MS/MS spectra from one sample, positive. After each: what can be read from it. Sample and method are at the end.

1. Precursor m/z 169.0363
{100.0697, 3 / 100.0763, 3 / 109.0037, 4 / 123.0342, 2 / 124.0146, 15 [C4H2N3O2+] / 124.0839, 2 / 125.0722, 2 / 126.0311, 49 [C4H4N3O2+] / 126.0723, 3 / 136.0400, 5 / 141.0106, 2 / 141.0422, 100 [C4H5N4O2+] / 142.0460, 10 / 151.0257, 15 [C5H3N4O2+] / 152.0088, 36 / 153.0140, 2 / 156.0653, 8 / 169.0364, 45 [precursor]}
Annotation: Level 3: C5H4N4O3 | [M+H]+ | Uric acid or isomer | c1(=O)[nH]c(=O)c2[nH]c(=O)[nH]c2[nH]1. Class: Imidazopyrimidines. RT 0.9 min. Energy setting: 15.

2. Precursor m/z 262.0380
{112.9917, 16 [CH5O4S+] / 113.0586, 14 [C6H9O2+] / 114.0640, 19 / 116.0168, 21 [C4H6NOS+] / 119.0493, 73 [C8H7O+] / 127.0513, 19 / 128.8935, 20 / 130.0488, 18 [C5H8NO3+] / 130.0903, 22 / 135.0656, 14 / 136.0768, 100 [C8H10NO+] / 137.0829, 27 / 145.9684, 16 / 147.0439, 18 / 155.0455, 19 / 165.0599, 15 / 216.0336, 31 [C8H10NO4S+] / 222.9773, 14}
Annotation: Ion formula C9H12NO6S+; adduct and structure open. RT 1.3 min. Energy setting: 15.
Chance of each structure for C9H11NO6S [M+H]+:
- 0.38 tyrosine O-sulfate, NC(Cc1ccc(OS(=O)(=O)O)cc1)C(=O)O
- 0.08 2-amino-3-(2-sulfooxyphenyl)propanoic acid, NC(Cc1ccccc1OS(=O)(=O)O)C(=O)O
- 0.07 N-sulfotyrosine, O=C(O)C(Cc1ccc(O)cc1)NS(=O)(=O)O
- 0.47 none of these

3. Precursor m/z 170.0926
{100.0766, 100 [C5H10NO+] / 104.0714, 11 [C4H10NO2+] / 107.0610, 6 [C6H7N2+] / 113.1264, 6 / 123.0940, 11 / 124.0891, 7 / 125.0697, 8 [C6H9N2O+] / 136.0504, 10 [C6H6N3O+] / 141.0400, 25 / 142.0990, 17 [C6H12N3O+] / 142.1043, 7 / 143.0843, 6 / 170.0910, 25 [precursor]}
Annotation: Likely formula C7H11N3O2 ([M+H]+, ion C7H12N3O2+). RT 1.3 min. Energy setting: 15.
Chance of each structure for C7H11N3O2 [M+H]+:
- 0.46 COC1CC2C(=O)N=C(N)N2C1
- 0.54 none of these

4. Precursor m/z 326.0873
{122.0344, 3 / 122.0619, 9 / 123.0612, 3 / 132.0445, 13 [C8H6NO+] / 133.0287, 7 [C8H5O2+] / 136.0621, 12 / 136.9340, 3 / 150.0551, 100 [C8H8NO2+] / 151.0588, 5 / 178.0703, 3 / 199.7702, 2}
Annotation: Likely formula C14H15NO8 ([M+H]+, ion C14H16NO8+). Likely class: Organooxygen compounds. RT 1.3 min. Energy setting: 15.

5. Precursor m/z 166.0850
{103.0556, 34 [C8H7+] / 104.0588, 2 / 109.0775, 3 / 110.0374, 4 / 120.0808, 100 [C8H10N+ phenylalanine immonium] / 120.1196, 3 / 121.0856, 15 / 122.0233, 3 / 124.0503, 10 / 124.0876, 4 / 126.0944, 2 / 132.0824, 3 / 135.0267, 2 / 149.0478, 7 / 150.0331, 3 / 166.0834, 5}
Annotation: Phenylalanine, NC(Cc1ccccc1)C(=O)O; C9H11NO2, [M+H]+. No standard was run. Likely class: Carboxylic acids and derivatives. RT 1.7 min. Energy setting: 15.
Chance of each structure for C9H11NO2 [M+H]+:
- 0.90 Phenylalanine, NC(Cc1ccccc1)C(=O)O
- 0.10 none of these

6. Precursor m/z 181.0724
{108.0547, 13 [C5H6N3+] / 108.0582, 10 / 108.0817, 7 / 110.0368, 78 / 110.0721, 38 [C5H8N3+] / 118.0678, 7 / 122.0610, 45 / 123.0638, 8 / 124.0513, 10 [C5H6N3O+] / 135.0298, 45 [C5H3N4O+] / 135.0672, 24 [C6H7N4+] / 136.0340, 9 / 137.0829, 13 [C6H9N4+] / 138.0649, 29 [C6H8N3O+] / 163.0628, 42 [C7H7N4O+] / 170.0809, 22 / 171.1610, 13 / 181.0720, 100 [precursor]}
Annotation: Likely formula C7H8N4O2 ([M+H]+, ion C7H9N4O2+). RT 1.8 min. Energy setting: 15.
Chance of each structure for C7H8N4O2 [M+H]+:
- 0.15 Theobromine, Cn1cnc2c1c(=O)[nH]c(=O)n2C
- 0.03 Theophylline, Cn1c(=O)c2[nH]cnc2n(C)c1=O
- 0.82 none of these

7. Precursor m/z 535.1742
{109.0114, 5 [C6H5S+] / 150.0378, 29 [C8H8NS+] / 151.0410, 2 / 178.0330, 100 [C9H8NOS+] / 179.0358, 9 / 180.0286, 3 / 314.0851, 2 / 359.1427, 9 [C19H23N2O3S+] / 535.1744, 22 [precursor]}
Annotation: Likely formula C25H30N2O9S ([M+H]+, ion C25H31N2O9S+). Likely class: Benzothiazepines. RT 2.3 min. Energy setting: 15.
Chance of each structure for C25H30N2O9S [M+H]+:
- 0.16 CN(C)CCN1C(=O)C(OC2OC(C(=O)O)C(O)C(O)C2O)C(c2ccc(O)cc2)Sc2ccccc21 (in silico)
- 0.84 none of these

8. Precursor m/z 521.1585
{109.0111, 5 [C6H5S+] / 150.0380, 28 [C8H8NS+] / 151.0414, 2 / 178.0329, 100 [C9H8NOS+] / 179.0358, 11 / 180.0290, 5 [C8H6NO4+] / 209.0754, 4 / 220.0972, 6 [C12H14NO3+] / 314.0846, 4 / 345.1269, 15 [C18H21N2O3S+] / 346.1306, 4 / 521.1581, 23 [precursor]}
Annotation: Likely formula C24H28N2O9S ([M+H]+, ion C24H29N2O9S+). Likely class: Benzothiazepines. RT 2.3 min. Energy setting: 15.
Chance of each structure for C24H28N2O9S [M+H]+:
- 0.20 CNCCN1C(=O)C(OC2OC(C(=O)O)C(O)C(O)C2O)C(c2ccc(O)cc2)Sc2ccccc21 (in silico)
- 0.04 CNCCN1C(=O)C(O)C(c2ccc(OC3OC(C(=O)O)C(O)C(O)C3O)cc2)Sc2ccccc21 (in silico)
- 0.76 none of these

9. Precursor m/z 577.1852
{109.0115, 4 [C6H5S+] / 150.0379, 27 [C8H8NS+] / 151.0411, 3 / 178.0330, 100 [C9H8NOS+] / 179.0358, 10 / 180.0290, 4 / 191.0404, 2 / 296.0744, 7 / 298.0899, 3 / 356.0957, 3 / 401.1532, 10 [C21H25N2O4S+] / 402.1565, 2 / 532.1271, 3 / 577.1854, 35 [precursor]}
Annotation: Likely formula C27H32N2O10S ([M+H]+, ion C27H33N2O10S+). Likely class: Organooxygen compounds. RT 2.7 min. Energy setting: 15.
Chance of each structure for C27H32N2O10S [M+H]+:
- 0.21 CC(=O)OC1C(=O)N(CCN(C)C)c2ccccc2SC1c1ccc(OC2OC(C(=O)O)C(O)C(O)C2O)cc1 (in silico)
- 0.79 none of these

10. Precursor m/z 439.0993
{109.0115, 10 [C6H5S+] / 150.0379, 48 [C8H8NS+] / 151.0411, 4 / 178.0330, 100 [C9H8NOS+] / 179.0358, 10 / 180.0288, 4 / 359.1428, 6 [C19H23N2O3S+] / 394.0417, 6 [C17H16NO6S2+] / 439.0995, 5 [precursor]}
Annotation: Likely formula C19H22N2O6S2 ([M+H]+, ion C19H23N2O6S2+). Likely class: Benzothiazepines. RT 2.9 min. Energy setting: 15.
Chance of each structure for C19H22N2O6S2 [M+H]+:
- 0.18 CN(C)CCN1C(=O)C(OS(=O)(=O)O)C(c2ccc(O)cc2)Sc2ccccc21 (in silico)
- 0.03 CN(C)CCN1C(=O)C(O)C(c2ccc(OS(=O)(=O)O)cc2)Sc2ccccc21 (in silico)
- 0.79 none of these

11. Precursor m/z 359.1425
{109.0111, 17 [C6H5S+] / 150.0380, 54 [C8H8NS+] / 151.0410, 4 / 152.0336, 3 / 178.0328, 100 [C9H8NOS+] / 179.0361, 12 / 180.0286, 6 / 359.1413, 4 [precursor]}
Annotation: Likely formula C19H22N2O3S ([M+H]+, ion C19H23N2O3S+). RT 3.0 min. Energy setting: 15.
Chance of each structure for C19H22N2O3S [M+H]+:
- 0.50 Deacetyl-O-demethyldiltiazem, CN(C)CCN1C(=O)C(O)C(c2ccc(O)cc2)Sc2ccccc21
- 0.10 CNCCN1C(=O)C(O)C(c2ccc(OC)cc2)Sc2ccccc21
- 0.40 none of these

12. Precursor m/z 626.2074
{133.0660, 5 [C9H9O+] / 152.1070, 5 [C9H14NO+] / 161.0580, 8 / 171.0439, 6 [C11H7O2+] / 189.0550, 56 [C11H9O3+] / 190.0578, 8 / 246.1517, 4 / 274.1442, 100 [C16H20NO3+] / 275.1476, 21 / 277.1366, 5 / 291.6865, 4 / 291.8598, 5 / 450.1747, 49 [C22H28NO9+] / 451.1791, 14 / 575.8510, 6 / 609.4020, 5 / 611.3840, 5 / 626.2052, 23 [precursor]}
Annotation: Likely formula C28H35NO15 ([M+H]+, ion C28H36NO15+). RT 3.2 min. Energy setting: 15.

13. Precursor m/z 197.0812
{111.0436, 100 [C6H7O2+] / 111.0820, 12 / 123.0796, 23 [C8H11O+] / 124.0526, 19 / 124.0828, 13 / 125.0600, 14 [C7H9O2+] / 135.0430, 17 [C8H7O2+] / 136.0526, 35 / 137.0629, 12 / 139.0387, 58 [C7H7O3+] / 151.0771, 31 / 153.0560, 20 [C8H9O3+] / 154.0625, 74 / 155.0668, 21 / 167.0347, 20 [C8H7O4+] / 181.0444, 12 / 182.0582, 45 / 197.0806, 12 [precursor]}
Annotation: Likely formula C10H12O4 ([M+H]+, ion C10H13O4+). RT 4.2 min. Energy setting: 15.
Chance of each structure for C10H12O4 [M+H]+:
- 0.20 p-Benzoquinone, 2,5-dimethoxy-3,6-dimethyl-, COC1=C(C)C(=O)C(OC)=C(C)C1=O
- 0.19 2,6-dimethoxy-3,5-dimethylcyclohexa-2,5-diene-1,4-dione, COC1=C(C)C(=O)C(C)=C(OC)C1=O
- 0.11 Aurantiogliocladin, COC1=C(OC)C(=O)C(C)=C(C)C1=O
- 0.10 4,5-dimethoxy-3,6-dimethylcyclohexa-3,5-diene-1,2-dione, COC1=C(C)C(=O)C(=O)C(C)=C1OC
- 0.40 none of these

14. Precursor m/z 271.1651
{101.0721, 4 / 102.0601, 2 / 125.0972, 11 [C8H13O+] / 130.0507, 100 [C5H8NO3+] / 131.0538, 5 / 131.0594, 3 / 142.1222, 4 / 147.0781, 6 / 150.9151, 2 / 242.2053, 3}
Annotation: Likely formula C13H22N2O4 ([M+H]+, ion C13H23N2O4+). Likely class: Carboxylic acids and derivatives. RT 4.3 min. Energy setting: 15.

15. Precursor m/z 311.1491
{105.0704, 68 [C8H9+] / 107.0860, 100 [C8H11+] / 109.1026, 15 [C8H13+] / 119.0853, 28 [C9H11+] / 121.1019, 20 [C9H13+] / 129.0704, 17 [C10H9+] / 131.0862, 44 [C10H11+] / 135.1179, 21 [C10H15+] / 145.1026, 34 [C11H13+] / 147.0805, 16 [C10H11O+] / 147.1176, 15 [C11H15+] / 159.1169, 20 [C12H15+] / 163.1122, 28 [C11H15O+] / 229.1227, 24 [C15H17O2+] / 236.1407, 39 / 247.1325, 30 [C15H19O3+] / 275.1298, 14 [C16H19O4+] / 293.1393, 28 [C16H21O5+]}
Annotation: Likely formula C16H22O6 ([M+H]+, ion C16H23O6+). RT 4.5 min. Energy setting: 15.

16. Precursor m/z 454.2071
{103.0553, 2 / 131.0499, 4 [C9H7O+] / 149.0611, 4 / 168.1388, 7 [C10H18NO+] / 193.0857, 4 / 260.1656, 3 / 278.1753, 100 [C16H24NO3+] / 279.1783, 19 / 280.1817, 2}
Annotation: Likely formula C22H31NO9 ([M+H]+, ion C22H32NO9+). Likely class: Organooxygen compounds. RT 5.9 min. Energy setting: 15.
Chance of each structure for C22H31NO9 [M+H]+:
- 0.08 O=C(O)C1OC(Oc2cc(CCCCC(=O)N3CCCCC3)ccc2O)C(O)C(O)C1O (in silico)
- 0.08 O=C(O)C1OC(Oc2ccc(CCCCC(=O)N3CCCCC3)cc2O)C(O)C(O)C1O (in silico)
- 0.84 none of these

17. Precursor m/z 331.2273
{105.0707, 50 [C8H9+] / 107.0863, 23 [C8H11+] / 128.0631, 23 / 129.0699, 31 [C10H9+] / 141.0693, 23 [C11H9+] / 143.0850, 29 [C11H11+] / 157.1021, 36 [C12H13+] / 161.0966, 38 [C11H13O+] / 169.1013, 29 [C13H13+] / 171.1173, 23 [C13H15+] / 175.1119, 52 [C12H15O+] / 183.1173, 30 [C14H15+] / 185.0948, 23 [C13H13O+] / 197.1313, 40 [C15H17+] / 253.1943, 69 [C19H25+] / 271.2055, 78 [C19H27O+] / 295.2064, 24 [C21H27O+] / 331.2275, 100 [precursor]}
Annotation: Ion formula C21H31O3+; adduct and structure open. RT 6.0 min. Energy setting: 15.

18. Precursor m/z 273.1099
{115.0557, 100 [C9H7+] / 118.9217, 13 / 119.0512, 20 / 123.0426, 13 [C5H8NaO2+] / 124.1145, 13 / 126.9268, 20 / 133.0633, 14 [C7H10NaO+] / 143.0480, 15 / 145.1003, 45 [C11H13+] / 147.0455, 14 [C9H7O2+] / 160.0503, 15 / 161.0604, 18 [C10H9O2+] / 161.0646, 15 / 189.0540, 86 / 199.1213, 28 / 211.1476, 13 / 218.1115, 13 / 246.1497, 17}
Annotation: Ion formula C14H18NaO4+; adduct and structure open. Another ion of the same compound would help confirm this. RT 6.3 min. Energy setting: 15.

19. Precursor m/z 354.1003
{105.0700, 8 [C8H9+] / 112.0757, 5 [C6H10NO+] / 115.0546, 30 [C9H7+] / 116.0594, 11 / 119.0491, 6 [C8H7O+] / 123.0447, 12 [C7H7O2+] / 133.0647, 16 [C9H9O+] / 143.0491, 9 [C10H7O+] / 147.0424, 9 / 152.1062, 7 [C9H14NO+] / 161.0603, 17 [C10H9O2+] / 161.0650, 5 / 171.0446, 15 [C11H7O2+] / 189.0549, 100 [C11H9O3+] / 274.1458, 56 [C16H20NO3+] / 275.1464, 7 / 278.1754, 9 / 354.0994, 8 [precursor]}
Annotation: Likely formula C16H19NO6S ([M+H]+, ion C16H20NO6S+). RT 6.4 min. Energy setting: 15.
Chance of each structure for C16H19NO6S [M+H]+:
- 0.08 O=C(C=CC=Cc1ccc(O)c(OS(=O)(=O)O)c1)N1CCCCC1 (in silico)
- 0.07 O=C(C=CC=Cc1ccc(OS(=O)(=O)O)c(O)c1)N1CCCCC1 (in silico)
- 0.85 none of these

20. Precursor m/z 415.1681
{109.0112, 8 [C6H5S+] / 137.0602, 3 [C8H9O2+] / 150.0377, 35 [C8H8NS+] / 151.0410, 4 / 178.0327, 100 [C9H8NOS+] / 179.0354, 9 / 180.0287, 4 [C8H6NO4+] / 191.0403, 2 / 310.0898, 5 [C18H16NO2S+] / 312.1057, 2 [C18H18NO2S+] / 370.1104, 2 [C20H20NO4S+] / 415.1676, 8 [precursor]}
Annotation: C22H26N2O4S, seen as [M+H]+. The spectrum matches Diltiazem, COc1ccc(C2Sc3ccccc3N(CCN(C)C)C(=O)C2OC(C)=O)cc1 (MSI level 2). Compound class: Organoheterocyclic compounds / Benzothiazepines. RT 6.5 min. Energy setting: 15.

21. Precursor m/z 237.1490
{111.0810, 16 [C7H11O+] / 121.1035, 15 / 125.0604, 16 [C7H9O2+] / 131.0853, 12 [C10H11+] / 132.9052, 13 / 135.0806, 81 [C9H11O+] / 136.0860, 21 / 138.0658, 47 / 171.1183, 11 [C13H15+] / 179.0739, 11 / 193.1251, 11 / 195.1374, 100 [C12H19O2+] / 196.1410, 25 / 203.0747, 12 / 217.0205, 14 / 219.1397, 12 [C14H19O2+] / 229.9332, 13 / 231.9306, 15}
Annotation: Ion formula C14H21O3+; adduct and structure open. RT 6.9 min. Energy setting: 15.
Chance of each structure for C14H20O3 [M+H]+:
- 0.14 Terrefuranone, CCC=CC=CC1(C)OC(CC(C)O)=CC1=O
- 0.06 (5-methoxy-2,3-dimethyl-6-propylphenyl) acetate, CCCc1c(OC)cc(C)c(C)c1OC(C)=O
- 0.80 none of these

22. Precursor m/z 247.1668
{103.0303, 5 / 107.0598, 11 [C6H7N2+] / 124.0880, 100 [C6H10N3+] / 125.0844, 3 / 125.0895, 5 / 131.1765, 8 / 137.0945, 6 / 148.0871, 13 [C8H10N3+] / 159.0670, 4 / 162.0905, 4 / 171.0769, 10 / 184.0934, 6 / 190.0960, 8 / 191.9962, 7 / 206.1442, 6 / 218.8908, 4 / 233.0883, 5}
Annotation: Ion formula C12H19N6+; adduct and structure open. RT 13.2 min. Energy setting: 15.

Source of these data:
Acquired on: Waters SYNAPT G2-S
